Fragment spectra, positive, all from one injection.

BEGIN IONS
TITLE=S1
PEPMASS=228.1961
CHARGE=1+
67.0550 219 C5H7+
69.0706 250 C5H9+
81.0706 358 C6H9+
83.0862 582 C6H11+
95.0861 999 C7H11+
97.1017 380 C7H13+
109.1016 674 C8H13+
133.1014 189 C10H13+ (loss of C3H13NO2)
175.1483 723 C13H19+ (loss of 2 H2O + NH3)
193.1591 221 C13H21O+ (loss of H2O + NH3)
END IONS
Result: The ion is C13H26NO2+. Likely class: Fatty Acyls. RT = 17.0 min

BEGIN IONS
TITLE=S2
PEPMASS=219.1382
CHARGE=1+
57.0708 84 C4H9+
71.0862 68 C5H11+
121.1014 42 C9H13+ (loss of C5H6O2)
141.0005 120
163.0755 248 C10H11O2+ (loss of C4H8)
164.0833 265 C10H12O2+•
173.1322 43 C13H17+ (loss of CH2O2)
177.0912 999 C11H13O2+ (loss of C3H6)
191.1070 113 C12H15O2+ (loss of C2H4)
219.1382 955 C14H19O2+ (precursor)
END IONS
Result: The ion is C14H19O2+. RT = 17.0 min.
Possible structures for C14H18O2 [M+H]+ (probability): 2,2,7,7-tetramethyl-3,6-dihydrofuro[3,2-g][1]benzofuran, CC1(C)Cc2ccc3c(c2O1)OC(C)(C)C3 (0.12) | 3,8-dimethyl-2,3,4,7,8,9-hexahydropyrano[2,3-g]chromene, CC1COc2cc3c(cc2C1)OCC(C)C3 (0.05) | 2,2-dimethyl-7-(2-methylprop-2-enoxy)-3H-1-benzofuran, C=C(C)COc1cccc2c1OC(C)(C)C2 (0.04) | something else (0.79)

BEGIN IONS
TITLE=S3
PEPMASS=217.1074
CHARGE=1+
57.0707 717 C4H9+
71.0862 979 C5H11+
89.0425 180
101.0602 128 C5H9O2+
105.0373 247
111.0444 583 C6H7O2+
129.0548 130 C6H9O3+ (loss of C4H8O2)
155.0703 999 C8H11O3+ (loss of C2H6O2)
173.0809 963 C8H13O4+ (loss of C2H4O)
217.1072 672 C10H17O5+ (precursor)
END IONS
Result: Ion formula probably C10H17O5+. RT = 17.2 min

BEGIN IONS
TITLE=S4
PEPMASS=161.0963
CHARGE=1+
91.0548 21 C7H7+ (loss of C4H6O)
105.0702 27 C8H9+ (loss of C3H4O)
119.0859 85 C9H11+ (loss of C2H2O)
133.0649 447 C9H9O+ (loss of C2H4)
133.1014 26 C10H13+ (loss of CO)
143.0857 19 C11H11+ (loss of H2O)
161.0962 999 C11H13O+ (precursor)
END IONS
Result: The ion is C11H13O+. RT = 17.2 min

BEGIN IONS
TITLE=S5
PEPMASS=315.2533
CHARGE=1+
81.0706 125 C6H9+
95.0861 64 C7H11+
121.1015 447 C9H13+
139.1119 972 C9H15O+
149.0962 126 C10H13O+
157.1225 163 C9H17O2+ from *CCCCC(=O)OCCCC
167.1068 77 C10H15O2+
185.1174 187 C10H17O3+
203.1280 999 C10H19O4+
259.1906 71 C14H27O4+ from *OC(=O)CCCCCCCCC(=O)OCCCC
END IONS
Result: Putatively Dibutyl sebacate (C18H34O4, [M+H]+): CCCCOC(=O)CCCCCCCCC(=O)OCCCC No standard was run, so an isomer is possible. Compound class: Lipids and lipid-like molecules / Fatty Acyls. RT = 17.2 min

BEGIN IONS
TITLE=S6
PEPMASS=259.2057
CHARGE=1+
57.0707 155 C4H9+
105.0702 147 C8H9+
131.0857 142 C10H11+
147.1169 95 C11H15+
161.1327 104 C12H17+ (loss of C6H10O)
173.1326 110 C13H17+ (loss of C5H10O)
175.1481 190 C13H19+ (loss of C5H8O)
215.1794 136 C16H23+ (loss of C2H4O)
241.1951 418 C18H25+ (loss of H2O)
259.2057 999 C18H27O+ (precursor)
END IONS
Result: The ion is C18H27O+. Likely class: Fatty Acyls. RT = 17.3 min

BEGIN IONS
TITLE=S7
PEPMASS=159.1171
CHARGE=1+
72.0451 18
91.0547 68 C7H7+ (loss of C5H8)
95.0496 17
105.0703 33 C8H9+ (loss of C4H6)
114.0666 30
117.0702 298 C9H9+ (loss of C3H6)
119.0858 85 C9H11+ (loss of C3H4)
131.0857 478 C10H11+ (loss of C2H4)
131.1183 26
159.1170 999 C12H15+ (precursor)
END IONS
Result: The ion is C12H15+. RT = 17.4 min

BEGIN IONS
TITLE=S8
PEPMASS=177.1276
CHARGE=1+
59.0500 171 C3H7O+
91.0547 12 C7H7+ (loss of C5H10O)
98.9847 120
117.0703 17 C9H9+ (loss of C3H8O)
119.0858 21 C9H11+ (loss of C3H6O)
131.0857 31 C10H11+ (loss of C2H6O)
149.0234 46
149.0962 37 C10H13O+ (loss of C2H4)
159.1169 100 C12H15+ (loss of H2O)
177.1275 999 C12H17O+ (precursor)
END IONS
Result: The ion is C12H17O+. RT = 17.5 min

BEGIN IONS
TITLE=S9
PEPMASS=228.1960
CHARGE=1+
69.0706 222 C5H9+
81.0705 375 C6H9+
83.0861 611 C6H11+
95.0861 999 C7H11+
97.1017 325 C7H13+
109.1016 728 C8H13+
111.0807 171 C7H11O+
133.1013 202 C10H13+ (loss of C3H13NO2)
175.1483 723 C13H19+ (loss of 2 H2O + NH3)
193.1590 246 C13H21O+ (loss of H2O + NH3)
END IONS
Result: The ion is C13H26NO2+. Likely class: Fatty Acyls. RT = 17.5 min

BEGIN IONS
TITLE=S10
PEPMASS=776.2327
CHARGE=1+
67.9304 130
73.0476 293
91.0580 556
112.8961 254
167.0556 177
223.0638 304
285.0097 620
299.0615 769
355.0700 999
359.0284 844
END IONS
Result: Unknown. RT = 17.7 min

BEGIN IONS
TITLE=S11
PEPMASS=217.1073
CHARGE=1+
57.0708 759 C4H9+
71.0863 999 C5H11+
89.0425 158
89.0604 137 C4H9O2+
101.0602 110 C5H9O2+
105.0374 253
111.0445 533 C6H7O2+
155.0704 942 C8H11O3+ (loss of C2H6O2)
173.0811 854 C8H13O4+ (loss of C2H4O)
217.1072 668 C10H17O5+ (precursor)
END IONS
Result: Ion formula probably C10H17O5+. RT = 17.7 min

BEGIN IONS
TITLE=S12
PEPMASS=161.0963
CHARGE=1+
91.0548 24 C7H7+ (loss of C4H6O)
105.0704 25 C8H9+ (loss of C3H4O)
119.0859 74 C9H11+ (loss of C2H2O)
133.0650 472 C9H9O+ (loss of C2H4)
133.1014 27 C10H13+ (loss of CO)
143.0857 16
161.0962 999 C11H13O+ (precursor)
END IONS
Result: The ion is C11H13O+. RT = 17.8 min

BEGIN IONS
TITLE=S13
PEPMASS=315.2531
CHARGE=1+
66.9982 87
81.0706 154 C6H9+
121.1015 474 C9H13+
139.1118 999 C9H15O+
149.0963 155 C10H13O+
157.1225 154 C9H17O2+ from *CCCCC(=O)OCCCC
167.1068 104 C10H15O2+
185.1174 246 C10H17O3+
203.1279 973 C10H19O4+
259.1902 65
END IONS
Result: [M+H]+ of Dibutyl sebacate (C18H34O4); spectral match. CCCCOC(=O)CCCCCCCCC(=O)OCCCC A positional isomer or stereoisomer could give the same spectrum. Class: Lipids and lipid-like molecules / Fatty Acyls. RT = 17.8 min

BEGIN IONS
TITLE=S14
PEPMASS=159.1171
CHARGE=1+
72.0452 19
91.0547 62 C7H7+ (loss of C5H8)
105.0703 34 C8H9+ (loss of C4H6)
114.0667 18
117.0702 304 C9H9+ (loss of C3H6)
119.0858 66 C9H11+ (loss of C3H4)
131.0857 505 C10H11+ (loss of C2H4)
131.1180 29
142.0040 17
159.1170 999 C12H15+ (precursor)
END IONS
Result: The ion is C12H15+. RT = 18.0 min

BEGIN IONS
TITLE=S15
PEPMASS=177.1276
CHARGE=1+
59.0500 172 C3H7O+
91.0548 13 C7H7+ (loss of C5H10O)
98.9847 116
117.0702 13 C9H9+ (loss of C3H8O)
119.0858 27 C9H11+ (loss of C3H6O)
131.0858 30 C10H11+ (loss of C2H6O)
149.0235 51
149.0962 42 C10H13O+ (loss of C2H4)
159.1170 101 C12H15+ (loss of H2O)
177.1275 999 C12H17O+ (precursor)
END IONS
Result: The ion is C12H17O+. RT = 18.1 min

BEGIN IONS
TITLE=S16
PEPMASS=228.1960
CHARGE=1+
67.0550 309 C5H7+
69.0706 320 C5H9+
81.0705 341 C6H9+
83.0862 522 C6H11+
95.0861 999 C7H11+
97.1016 469 C7H13+
109.1016 950 C8H13+
133.1015 272 C10H13+ (loss of C3H13NO2)
175.1483 890 C13H19+ (loss of 2 H2O + NH3)
193.1590 270 C13H21O+ (loss of H2O + NH3)
END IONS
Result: The ion is C13H26NO2+. Likely class: Fatty Acyls. RT = 18.1 min

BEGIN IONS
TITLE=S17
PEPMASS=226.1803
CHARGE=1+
81.0705 265 C6H9+
83.0862 249 C6H11+
95.0861 231 C7H11+
97.1018 214 C7H13+
107.0859 193 C8H11+
121.1015 162 C9H13+
163.1482 349 C12H19+ (loss of CH5NO2)
180.1748 999 C12H22N+ (loss of CH2O2)
181.1588 196 C12H21O+ (loss of CH3NO)
226.1802 954 C13H24NO2+ (precursor)
END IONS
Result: The ion is C13H24NO2+. RT = 18.2 min

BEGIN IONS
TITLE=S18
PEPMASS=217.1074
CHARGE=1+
57.0707 731 C4H9+
71.0862 933 C5H11+
89.0425 171
89.0602 131 C4H9O2+
105.0373 264
111.0444 573 C6H7O2+
129.0549 111 C6H9O3+ (loss of C4H8O2)
155.0703 999 C8H11O3+ (loss of C2H6O2)
173.0810 883 C8H13O4+ (loss of C2H4O)
217.1072 644 C10H17O5+ (precursor)
END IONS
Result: Likely formula C10H16O5 ([M+H]+, ion C10H17O5+). RT = 18.3 min

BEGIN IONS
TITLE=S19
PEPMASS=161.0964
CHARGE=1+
91.0548 24 C7H7+ (loss of C4H6O)
105.0703 24 C8H9+ (loss of C3H4O)
119.0858 71 C9H11+ (loss of C2H2O)
133.0650 457 C9H9O+ (loss of C2H4)
133.1014 24 C10H13+ (loss of CO)
161.0962 999 C11H13O+ (precursor)
END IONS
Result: The ion is C11H13O+. RT = 18.3 min

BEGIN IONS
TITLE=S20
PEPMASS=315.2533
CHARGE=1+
66.9993 80
81.0705 124 C6H9+
121.1015 400 C9H13+
139.1119 849 C9H15O+
149.0963 142 C10H13O+
157.1225 127 C9H17O2+ from *CCCCC(=O)OCCCC
167.1071 74 C10H15O2+
185.1174 230 C10H17O3+
187.1120 78
203.1280 999 C10H19O4+
END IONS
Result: Neutral formula C18H34O4 ([M+H]+); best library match Dibutyl sebacate, SMILES CCCCOC(=O)CCCCCCCCC(=O)OCCCC. No standard was run, so an isomer is possible. (Lipids and lipid-like molecules / Fatty Acyls). RT = 18.3 min

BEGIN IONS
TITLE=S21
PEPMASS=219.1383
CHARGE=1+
57.0707 93 C4H9+
67.9082 44
71.0863 60 C5H11+
135.1170 51 C10H15+ (loss of C4H4O2)
141.0008 96
163.0755 265 C10H11O2+ (loss of C4H8)
164.0833 178 C10H12O2+•
177.0912 999 C11H13O2+ (loss of C3H6)
191.1070 88 C12H15O2+ (loss of C2H4)
219.1382 816 C14H19O2+ (precursor)
END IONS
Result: The ion is C14H19O2+. RT = 18.4 min

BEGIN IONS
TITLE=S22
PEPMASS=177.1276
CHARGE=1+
59.0500 159 C3H7O+
98.9847 114
117.0702 15 C9H9+ (loss of C3H8O)
119.0859 22 C9H11+ (loss of C3H6O)
131.0858 29 C10H11+ (loss of C2H6O)
149.0235 47
149.0963 37 C10H13O+ (loss of C2H4)
159.0806 9
159.1170 97 C12H15+ (loss of H2O)
177.1276 999 C12H17O+ (precursor)
END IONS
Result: The ion is C12H17O+. RT = 18.6 min

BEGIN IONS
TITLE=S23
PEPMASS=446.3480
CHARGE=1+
57.0708 51 C4H9+ from *CCCC
73.0476 69
85.1018 432 C6H13+ from *CCCCCC
91.0580 101
112.8961 95
113.0965 861 C7H13O+ from *C(=O)CCCCCC
167.0556 67
299.2218 999 C17H31O4+
359.0284 52
360.0282 141
END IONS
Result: Neutral formula C24H44O6 ([M+NH4]+); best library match Triheptanoin, SMILES CCCCCCC(=O)OCC(COC(=O)CCCCCC)OC(=O)CCCCCC. Class: Lipids and lipid-like molecules / Glycerolipids. RT = 18.6 min

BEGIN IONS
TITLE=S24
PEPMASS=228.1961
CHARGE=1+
67.0550 199 C5H7+
69.0707 278 C5H9+
81.0706 326 C6H9+
83.0861 486 C6H11+
95.0861 999 C7H11+
97.1017 324 C7H13+
109.1017 799 C8H13+
133.1014 225 C10H13+ (loss of C3H13NO2)
175.1483 648 C13H19+ (loss of 2 H2O + NH3)
193.1588 236 C13H21O+ (loss of H2O + NH3)
END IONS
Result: The ion is C13H26NO2+. Likely class: Fatty Acyls. RT = 18.6 min

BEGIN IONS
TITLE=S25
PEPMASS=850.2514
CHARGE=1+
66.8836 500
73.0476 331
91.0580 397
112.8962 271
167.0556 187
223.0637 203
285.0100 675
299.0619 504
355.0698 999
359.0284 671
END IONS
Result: Not annotated. RT = 18.7 min

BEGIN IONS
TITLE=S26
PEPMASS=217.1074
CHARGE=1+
57.0708 781 C4H9+
71.0863 955 C5H11+
89.0426 139
89.0603 152 C4H9O2+
105.0373 279
111.0445 579 C6H7O2+
129.0550 159 C6H9O3+ (loss of C4H8O2)
155.0704 997 C8H11O3+ (loss of C2H6O2)
173.0810 999 C8H13O4+ (loss of C2H4O)
217.1072 686 C10H17O5+ (precursor)
END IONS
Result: Ion formula probably C10H17O5+. RT = 18.8 min

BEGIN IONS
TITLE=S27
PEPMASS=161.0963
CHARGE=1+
66.9978 14
91.0547 18 C7H7+ (loss of C4H6O)
105.0703 28 C8H9+ (loss of C3H4O)
117.0701 13
119.0858 68 C9H11+ (loss of C2H2O)
133.0649 431 C9H9O+ (loss of C2H4)
133.1013 19 C10H13+ (loss of CO)
143.0856 17 C11H11+ (loss of H2O)
161.0962 999 C11H13O+ (precursor)
END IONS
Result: The ion is C11H13O+. RT = 18.9 min

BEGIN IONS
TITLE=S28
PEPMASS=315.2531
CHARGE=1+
81.0704 147 C6H9+
121.1015 461 C9H13+
139.1118 999 C9H15O+
149.0964 119 C10H13O+
157.1225 135 C9H17O2+ from *CCCCC(=O)OCCCC
167.1065 116 C10H15O2+
185.1172 264 C10H17O3+
187.1120 88
203.1279 943 C10H19O4+
254.2117 103
END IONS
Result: [M+H]+ of Dibutyl sebacate (C18H34O4); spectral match. CCCCOC(=O)CCCCCCCCC(=O)OCCCC. Belongs to Fatty Acyls. RT = 18.9 min

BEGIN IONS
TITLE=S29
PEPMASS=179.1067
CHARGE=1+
59.0500 937 C3H7O+
91.0548 50 C7H7+ (loss of C4H8O2)
119.0859 574 C9H11+ (loss of C2H4O2)
121.0652 300 C8H9O+ (loss of C3H6O)
133.0651 52 C9H9O+ (loss of C2H6O)
161.0963 999 C11H13O+ (loss of H2O)
179.1069 689 C11H15O2+ (precursor)
END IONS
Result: Likely formula C11H14O2 ([M+H]+, ion C11H15O2+). Likely class: Organooxygen compounds. RT = 19.2 min.
Possible structures for C11H14O2 [M+H]+ (probability): 1-[4-(2-hydroxypropan-2-yl)phenyl]ethanone, CC(=O)c1ccc(C(C)(C)O)cc1 (0.31) | 1-[3-(2-hydroxypropan-2-yl)phenyl]ethanone, CC(=O)c1cccc(C(C)(C)O)c1 (0.08) | something else (0.61)

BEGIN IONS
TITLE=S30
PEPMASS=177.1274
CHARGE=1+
59.0500 178 C3H7O+
91.0547 13 C7H7+ (loss of C5H10O)
98.9847 139
117.0702 13 C9H9+ (loss of C3H8O)
119.0859 25 C9H11+ (loss of C3H6O)
131.0858 33 C10H11+ (loss of C2H6O)
149.0235 49
149.0962 40 C10H13O+ (loss of C2H4)
159.1170 102 C12H15+ (loss of H2O)
177.1275 999 C12H17O+ (precursor)
END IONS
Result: The ion is C12H17O+. RT = 19.2 min

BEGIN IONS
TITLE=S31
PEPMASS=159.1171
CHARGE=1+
91.0548 53 C7H7+ (loss of C5H8)
95.0497 26
95.0861 17
105.0704 23 C8H9+ (loss of C4H6)
114.0667 22
117.0702 263 C9H9+ (loss of C3H6)
119.0859 92 C9H11+ (loss of C3H4)
131.0858 507 C10H11+ (loss of C2H4)
131.1181 36
159.1171 999 C12H15+ (precursor)
END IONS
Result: The ion is C12H15+. May be an in-source fragment. RT = 19.2 min

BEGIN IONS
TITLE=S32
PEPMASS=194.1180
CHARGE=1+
58.0660 104 C3H8N+
135.0443 184 C8H7O2+ (loss of C3H9N)
149.0598 13 C9H9O2+ (loss of C2H7N)
194.1178 999 C11H16NO2+ (precursor)
END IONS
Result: Likely formula C11H15NO2 ([M+H]+, ion C11H16NO2+). RT = 19.2 min.
Possible structures for C11H15NO2 [M+H]+ (probability): 1,3-Benzodioxolylbutanamine, CCC(N)Cc1ccc2c(c1)OCO2 (0.27) | 3-[[ethyl(methyl)amino]methyl]benzoic acid, CCN(C)Cc1cccc(C(=O)O)c1 (0.05) | something else (0.68)

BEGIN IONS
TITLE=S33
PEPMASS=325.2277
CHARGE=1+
66.8885 36
66.8905 34
84.0814 58 C5H10N+
86.0970 999 C5H12N+
91.0548 480 C7H7+
101.0602 37
114.8934 35
223.0757 54
233.1649 498 C14H21N2O+ (loss of C7H8)
325.2276 172 C21H29N2O+ (precursor)
END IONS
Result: The ion is C21H29N2O+. Likely class: Carboxylic acids and derivatives. RT = 19.3 min

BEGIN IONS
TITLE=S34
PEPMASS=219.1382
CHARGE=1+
57.0707 93 C4H9+
66.9810 100
71.0863 62 C5H11+
141.0006 116
163.0755 252 C10H11O2+ (loss of C4H8)
164.0834 249 C10H12O2+•
177.0912 999 C11H13O2+ (loss of C3H6)
191.1071 78 C12H15O2+ (loss of C2H4)
201.1275 40 C14H17O+ (loss of H2O)
219.1383 769 C14H19O2+ (precursor)
END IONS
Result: The ion is C14H19O2+. RT = 19.3 min

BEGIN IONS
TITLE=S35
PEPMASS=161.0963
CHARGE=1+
91.0548 22 C7H7+ (loss of C4H6O)
105.0704 30 C8H9+ (loss of C3H4O)
119.0859 85 C9H11+ (loss of C2H2O)
133.0650 425 C9H9O+ (loss of C2H4)
133.1013 26 C10H13+ (loss of CO)
143.0858 19 C11H11+ (loss of H2O)
161.0962 999 C11H13O+ (precursor)
END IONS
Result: The ion is C11H13O+. RT = 19.4 min

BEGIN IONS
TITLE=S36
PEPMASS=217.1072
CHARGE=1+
57.0707 696 C4H9+
71.0862 999 C5H11+
89.0425 159
89.0603 147 C4H9O2+
101.0602 114 C5H9O2+
105.0373 223
111.0444 519 C6H7O2+
155.0703 940 C8H11O3+ (loss of C2H6O2)
173.0809 911 C8H13O4+ (loss of C2H4O)
217.1072 631 C10H17O5+ (precursor)
END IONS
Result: Likely formula C10H16O5 ([M+H]+, ion C10H17O5+). RT = 19.5 min

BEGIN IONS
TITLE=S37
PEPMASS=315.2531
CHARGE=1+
81.0706 135 C6H9+
121.1015 436 C9H13+
139.1118 872 C9H15O+
149.0962 164 C10H13O+
157.1224 185 C9H17O2+ from *CCCCC(=O)OCCCC
167.1067 84 C10H15O2+
185.1174 232 C10H17O3+
187.1119 115
203.1279 999 C10H19O4+
254.2117 87
END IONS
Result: Neutral formula C18H34O4 ([M+H]+); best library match Dibutyl sebacate, SMILES CCCCOC(=O)CCCCCCCCC(=O)OCCCC. Compound class: Lipids and lipid-like molecules / Fatty Acyls. RT = 19.5 min

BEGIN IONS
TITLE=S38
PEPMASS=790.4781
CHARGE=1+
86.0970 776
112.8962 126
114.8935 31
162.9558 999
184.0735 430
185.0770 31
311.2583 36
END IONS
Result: Unassigned. RT = 19.7 min

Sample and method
Source given for the study: Bathymodiolus antarcticus|1684310
MS platform: Q Exactive
Preparation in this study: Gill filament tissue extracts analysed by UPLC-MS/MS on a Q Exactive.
Material: gill filament
Data set: MetaboLights MTBLS746 - GNPS Spatial metabolomics of in situ, host-microbe interactions (UPLC-MS/MS assay)
Keywords: GNPS Metabolomics MetaboLights
